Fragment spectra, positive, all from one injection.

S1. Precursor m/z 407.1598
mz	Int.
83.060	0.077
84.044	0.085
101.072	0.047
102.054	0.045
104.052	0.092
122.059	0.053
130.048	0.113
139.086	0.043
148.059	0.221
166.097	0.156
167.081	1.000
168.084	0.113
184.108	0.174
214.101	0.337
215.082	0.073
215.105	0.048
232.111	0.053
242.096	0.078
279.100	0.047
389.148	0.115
Likely formula C15H26N4O7S ([M+H]+, ion C15H27N4O7S+). Estimated probability 0.99. Elutes at 24 s.
Candidates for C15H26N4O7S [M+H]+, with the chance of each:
- 0.47 Gln-Met-Glu, CSCCC(NC(=O)C(N)CCC(N)=O)C(=O)NC(CCC(=O)O)C(=O)O
- 0.53 other

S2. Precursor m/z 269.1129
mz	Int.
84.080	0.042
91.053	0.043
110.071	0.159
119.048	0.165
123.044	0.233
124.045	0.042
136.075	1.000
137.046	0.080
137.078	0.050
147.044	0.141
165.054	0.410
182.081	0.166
Characteristic ions: 136.075 tyrosine immonium. Formula C12H16N2O5, ion [M+H]+. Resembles Ser-Tyr (NC(CO)C(=O)NC(Cc1ccc(O)cc1)C(=O)O) but not peak for peak; possibly an isomer. Class: Carboxylic acids and derivatives. Elutes at 25 s.

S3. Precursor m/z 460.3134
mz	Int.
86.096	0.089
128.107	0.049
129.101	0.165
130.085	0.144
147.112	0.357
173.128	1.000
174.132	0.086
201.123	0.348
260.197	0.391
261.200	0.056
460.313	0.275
Fragment formulas: 201.123 C9H17N2O3+, 173.128 C8H17N2O2+, 147.112 C6H15N2O2+. Likely formula C21H41N5O6 ([M+H]+, ion C21H42N5O6+). Class: Polypeptides. Estimated probability 1.00. Elutes at 32 s.
Candidates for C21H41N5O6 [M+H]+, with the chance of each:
- 0.07 CC(C)CC(NC(=O)C(NC(=O)C(N)C(C)O)C(C)C)C(=O)NC(CCCCN)C(=O)O (in silico)
- 0.03 CCC(C)C(NC(=O)C(NC(=O)C(N)C(C)O)C(C)C)C(=O)NC(CCCCN)C(=O)O (in silico)
- 0.90 other

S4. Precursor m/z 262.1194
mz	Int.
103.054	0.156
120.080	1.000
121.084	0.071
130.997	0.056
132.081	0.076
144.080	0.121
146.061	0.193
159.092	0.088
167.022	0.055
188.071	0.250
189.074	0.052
Likely formula C13H15N3O3 ([M+H]+, ion C13H16N3O3+). Class: Carboxylic acids and derivatives. Estimated probability 0.96. Elutes at 102 s.
Candidates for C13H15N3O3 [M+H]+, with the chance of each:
- 0.36 Glycyl-tryptophan, NCC(=O)NC(Cc1c[nH]c2ccccc12)C(=O)O
- 0.64 other

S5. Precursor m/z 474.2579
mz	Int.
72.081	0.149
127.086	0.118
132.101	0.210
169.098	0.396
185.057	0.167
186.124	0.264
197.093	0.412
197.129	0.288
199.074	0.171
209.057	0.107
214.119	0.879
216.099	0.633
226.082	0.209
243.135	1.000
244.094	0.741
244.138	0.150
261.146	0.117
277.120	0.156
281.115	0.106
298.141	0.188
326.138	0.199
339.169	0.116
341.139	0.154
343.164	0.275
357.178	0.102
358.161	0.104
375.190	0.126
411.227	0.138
Main product ions: 244.094 C14H14NO3+, 243.135 C16H19O2+, 197.093 C14H13O+. Likely formula C20H35N5O8 ([M+H]+, ion C20H36N5O8+). Estimated probability 0.98. Elutes at 136 s.
Candidates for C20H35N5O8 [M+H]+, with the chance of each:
- 0.11 CC(C)CC(NC(=O)C(CCC(=O)O)NC(=O)C(CC(N)=O)NC(=O)C(N)C(C)C)C(=O)O (in silico)
- 0.04 CCC(C)C(NC(=O)C(CCC(=O)O)NC(=O)C(CC(N)=O)NC(=O)C(N)C(C)C)C(=O)O (in silico)
- 0.85 other

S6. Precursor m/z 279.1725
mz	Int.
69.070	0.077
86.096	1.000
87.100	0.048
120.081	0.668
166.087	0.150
No confident match or formula. Elutes at 173 s.

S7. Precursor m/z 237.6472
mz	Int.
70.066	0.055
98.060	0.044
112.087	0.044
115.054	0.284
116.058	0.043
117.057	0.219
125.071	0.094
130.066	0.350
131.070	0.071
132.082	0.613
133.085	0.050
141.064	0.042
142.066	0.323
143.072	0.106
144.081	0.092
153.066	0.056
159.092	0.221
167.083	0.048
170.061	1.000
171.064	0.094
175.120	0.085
No annotation. Elutes at 192 s.

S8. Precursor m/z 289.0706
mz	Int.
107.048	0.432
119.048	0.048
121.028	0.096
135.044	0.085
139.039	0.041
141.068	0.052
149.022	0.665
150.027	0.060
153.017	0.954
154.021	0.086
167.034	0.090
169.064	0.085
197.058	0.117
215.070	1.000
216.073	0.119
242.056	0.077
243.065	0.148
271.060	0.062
Fragment formulas: 215.070 C13H11O3+, 153.017 C7H5O4+, 149.022 C8H5O3+. [M+H]+ of Dihydrokaempferol (C15H12O6); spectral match. O=C1c2c(O)cc(O)cc2OC(c2ccc(O)cc2)C1O. (Phenylpropanoids and polyketides > Flavonoids). Elutes at 216 s.

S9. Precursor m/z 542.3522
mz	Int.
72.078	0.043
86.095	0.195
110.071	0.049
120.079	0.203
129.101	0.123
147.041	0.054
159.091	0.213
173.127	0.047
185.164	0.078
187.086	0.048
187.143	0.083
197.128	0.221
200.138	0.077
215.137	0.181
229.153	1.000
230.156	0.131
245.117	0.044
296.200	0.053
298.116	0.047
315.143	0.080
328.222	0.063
Likely formula C26H47N5O7 ([M+H]+, ion C26H48N5O7+). Estimated probability 0.94. Elutes at 220 s.

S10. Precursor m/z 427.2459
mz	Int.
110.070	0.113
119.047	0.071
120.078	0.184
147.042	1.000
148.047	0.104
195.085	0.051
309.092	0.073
Unassigned. Elutes at 223 s.

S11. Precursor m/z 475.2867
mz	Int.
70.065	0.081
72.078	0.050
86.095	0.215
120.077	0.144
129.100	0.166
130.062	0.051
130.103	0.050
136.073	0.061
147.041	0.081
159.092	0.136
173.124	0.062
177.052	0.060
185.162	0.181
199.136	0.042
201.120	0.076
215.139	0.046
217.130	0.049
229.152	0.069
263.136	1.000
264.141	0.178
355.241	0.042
Peaks explained: 263.136 C14H19N2O3+, 185.162 C10H21N2O+, 159.092 C10H11N2+, 86.095 C5H12N+. Likely formula C25H38N4O5 ([M+H]+, ion C25H39N4O5+). Class: Polypeptides. Estimated probability 0.93. Elutes at 223 s.

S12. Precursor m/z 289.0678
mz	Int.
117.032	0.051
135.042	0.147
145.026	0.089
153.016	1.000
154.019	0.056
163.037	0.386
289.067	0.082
Main product ions: 163.037 C9H7O3+, 153.016 C7H5O4+, 135.042 C8H7O2+. Level 2: Eriodictyol | C15H12O6 | [M+H]+ | O=C1CC(c2ccc(O)c(O)c2)Oc2cc(O)cc(O)c21 Alternative with the same formula: O=C1c2cc(O)cc(O)c2OCC1c1ccc(O)c(O)c1. (Phenylpropanoids and polyketides > Flavonoids). Elutes at 237 s.

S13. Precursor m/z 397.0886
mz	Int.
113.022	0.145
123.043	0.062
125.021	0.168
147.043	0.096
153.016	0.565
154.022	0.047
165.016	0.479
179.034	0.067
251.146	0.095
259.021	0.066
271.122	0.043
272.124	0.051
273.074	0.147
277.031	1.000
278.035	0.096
Main product ions: 277.031 C13H9O7+, 153.016 C7H5O4+. Likely formula C21H16O8 ([M+H]+, ion C21H17O8+). Class: Flavonoids. Estimated probability 0.95. Elutes at 251 s.

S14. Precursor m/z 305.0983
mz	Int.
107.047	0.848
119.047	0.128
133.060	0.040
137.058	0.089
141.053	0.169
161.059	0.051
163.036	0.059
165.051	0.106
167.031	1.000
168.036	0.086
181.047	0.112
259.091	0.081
Assigned ions: 167.031 C8H7O4+, 141.053 C7H9O3+, 107.047 C7H7O+. Likely formula C16H16O6 ([M+H]+, ion C16H17O6+). Class: Linear 1,3-diarylpropanoids. Estimated probability 1.00. Elutes at 259 s.
Candidates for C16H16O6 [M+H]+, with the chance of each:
- 0.13 COc1cc(O)c(C(=O)C(O)Cc2ccc(O)cc2)c(O)c1
- 0.87 other

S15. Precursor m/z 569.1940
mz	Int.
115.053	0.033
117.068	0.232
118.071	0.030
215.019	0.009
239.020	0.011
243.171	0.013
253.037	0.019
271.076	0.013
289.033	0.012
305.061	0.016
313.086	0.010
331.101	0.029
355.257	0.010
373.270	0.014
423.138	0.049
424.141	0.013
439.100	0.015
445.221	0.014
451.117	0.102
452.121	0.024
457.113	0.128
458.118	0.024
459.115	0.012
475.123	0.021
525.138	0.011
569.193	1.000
Fragment formulas: 457.113 C23H21O10+, 331.101 C14H19O9+, 115.053 C9H7+. Likely formula C28H34O11 ([M+Na]+, ion C28H34NaO11+). Estimated probability 0.93. Elutes at 267 s.

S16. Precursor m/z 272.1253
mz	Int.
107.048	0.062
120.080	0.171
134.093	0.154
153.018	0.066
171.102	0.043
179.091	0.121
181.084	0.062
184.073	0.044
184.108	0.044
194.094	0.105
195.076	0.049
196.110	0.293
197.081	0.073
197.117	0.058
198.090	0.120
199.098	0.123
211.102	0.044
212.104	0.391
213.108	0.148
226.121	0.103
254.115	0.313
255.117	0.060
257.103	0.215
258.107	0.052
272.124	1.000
Ion formula C16H18NO3+; adduct and structure open. Estimated probability 0.99. Elutes at 285 s.

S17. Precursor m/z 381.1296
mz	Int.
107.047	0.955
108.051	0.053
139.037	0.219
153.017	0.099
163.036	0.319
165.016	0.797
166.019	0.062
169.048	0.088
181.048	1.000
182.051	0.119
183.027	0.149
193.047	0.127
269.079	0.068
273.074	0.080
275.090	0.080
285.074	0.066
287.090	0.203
Peaks explained: 287.090 C16H15O5+, 181.048 C9H9O4+, 165.016 C8H5O4+, 163.036 C9H7O3+, 139.037 C7H7O3+, 107.047 C7H7O+. Likely formula C22H20O6 ([M+H]+, ion C22H21O6+). Class: Diarylheptanoids. Estimated probability 0.95. Elutes at 326 s.
Candidates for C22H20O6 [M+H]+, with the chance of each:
- 0.17 O=C(CCc1ccc(O)cc1)c1c(O)cc(O)c(Cc2ccccc2O)c1O (in silico)
- 0.04 CC(=O)c1c(O)c(Cc2ccccc2O)c(O)c(Cc2ccccc2O)c1O
- 0.79 other

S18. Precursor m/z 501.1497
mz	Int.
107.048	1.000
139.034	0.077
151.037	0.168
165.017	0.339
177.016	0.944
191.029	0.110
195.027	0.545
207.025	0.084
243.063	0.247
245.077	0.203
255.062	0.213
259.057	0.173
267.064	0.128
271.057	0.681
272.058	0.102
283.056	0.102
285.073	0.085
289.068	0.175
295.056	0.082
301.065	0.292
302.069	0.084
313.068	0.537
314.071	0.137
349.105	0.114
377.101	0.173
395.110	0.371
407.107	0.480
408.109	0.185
Fragment formulas: 271.057 C15H11O5+, 195.027 C9H7O5+, 177.016 C9H5O4+, 107.048 C7H7O+. Likely formula C29H24O8 ([M+H]+, ion C29H25O8+). Class: Diarylheptanoids. Estimated probability 0.95. Elutes at 328 s.
Candidates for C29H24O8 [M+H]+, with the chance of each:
- 0.13 gericudranin D, O=C1c2c(O)c(Cc3ccc(O)cc3)c(O)c(Cc3ccc(O)cc3)c2OC(c2ccc(O)cc2)C1O
- 0.87 other

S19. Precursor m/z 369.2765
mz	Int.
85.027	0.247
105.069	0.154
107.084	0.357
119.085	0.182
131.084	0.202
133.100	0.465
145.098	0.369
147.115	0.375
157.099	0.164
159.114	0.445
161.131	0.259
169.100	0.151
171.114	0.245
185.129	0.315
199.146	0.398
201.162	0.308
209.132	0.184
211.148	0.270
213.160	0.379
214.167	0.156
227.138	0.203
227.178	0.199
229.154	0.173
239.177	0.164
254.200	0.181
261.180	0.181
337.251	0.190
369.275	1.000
Peaks explained: 199.146 C15H19+, 159.114 C12H15+, 147.115 C11H15+, 133.100 C10H13+. Ion formula C25H37O2+; adduct and structure open. Class: Steroids and steroid derivatives. Estimated probability 1.00. Elutes at 358 s.

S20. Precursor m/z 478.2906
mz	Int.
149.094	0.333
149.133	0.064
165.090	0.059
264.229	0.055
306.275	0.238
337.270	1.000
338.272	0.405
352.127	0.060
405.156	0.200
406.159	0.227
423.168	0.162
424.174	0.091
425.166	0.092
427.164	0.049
LPE 18:2, C23H44NO7P, [M+H]+; lysophosphatidylethanolamine by its class-specific fragments. Double-bond position and branching are not determined. Elutes at 376 s.

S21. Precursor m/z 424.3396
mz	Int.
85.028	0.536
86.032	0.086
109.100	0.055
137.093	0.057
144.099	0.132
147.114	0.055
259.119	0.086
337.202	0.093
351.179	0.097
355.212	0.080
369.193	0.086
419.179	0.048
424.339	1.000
Assigned ions: 144.099 C7H14NO2+, 109.100 C8H13+, 85.028 C4H5O2+. Ion formula C25H46NO4+; adduct and structure open. Class: Fatty Acyls. Estimated probability 1.00. Elutes at 406 s.

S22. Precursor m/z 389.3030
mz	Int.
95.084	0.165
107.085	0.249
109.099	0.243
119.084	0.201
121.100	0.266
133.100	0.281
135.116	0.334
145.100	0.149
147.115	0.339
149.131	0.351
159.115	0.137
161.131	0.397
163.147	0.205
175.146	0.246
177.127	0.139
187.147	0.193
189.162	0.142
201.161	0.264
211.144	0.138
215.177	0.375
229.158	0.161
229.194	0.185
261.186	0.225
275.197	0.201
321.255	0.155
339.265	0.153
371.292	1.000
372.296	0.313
Fragment formulas: 371.292 C25H39O2+, 161.131 C12H17+. Ion formula C25H41O3+; adduct and structure open. Class: Steroids and steroid derivatives. Estimated probability 1.00. Elutes at 418 s.
Candidates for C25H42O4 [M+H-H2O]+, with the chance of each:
- 0.23 Methyl Deoxycholate, COC(=O)CCC(C)C1CCC2C3CCC4CC(O)CCC4(C)C3CC(O)C12C
- 0.03 COC1CCC2(C)C(CCC3C2CC(O)C2(C)C(C(C)CCC(=O)O)CCC32)C1
- 0.74 other

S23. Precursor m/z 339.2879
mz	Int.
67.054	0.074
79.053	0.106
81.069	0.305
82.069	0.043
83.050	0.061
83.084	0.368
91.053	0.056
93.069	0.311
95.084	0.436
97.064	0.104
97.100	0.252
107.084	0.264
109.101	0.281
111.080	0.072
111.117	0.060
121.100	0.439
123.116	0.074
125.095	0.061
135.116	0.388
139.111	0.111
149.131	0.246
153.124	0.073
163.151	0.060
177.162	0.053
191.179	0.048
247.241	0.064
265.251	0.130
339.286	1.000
Likely formula C21H40O4 ([M+H-H2O]+, ion C21H39O3+). Class: Glycerolipids. Estimated probability 0.96. Elutes at 482 s.

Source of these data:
Sample origin: Mus musculus
Acquired on: impact
Method: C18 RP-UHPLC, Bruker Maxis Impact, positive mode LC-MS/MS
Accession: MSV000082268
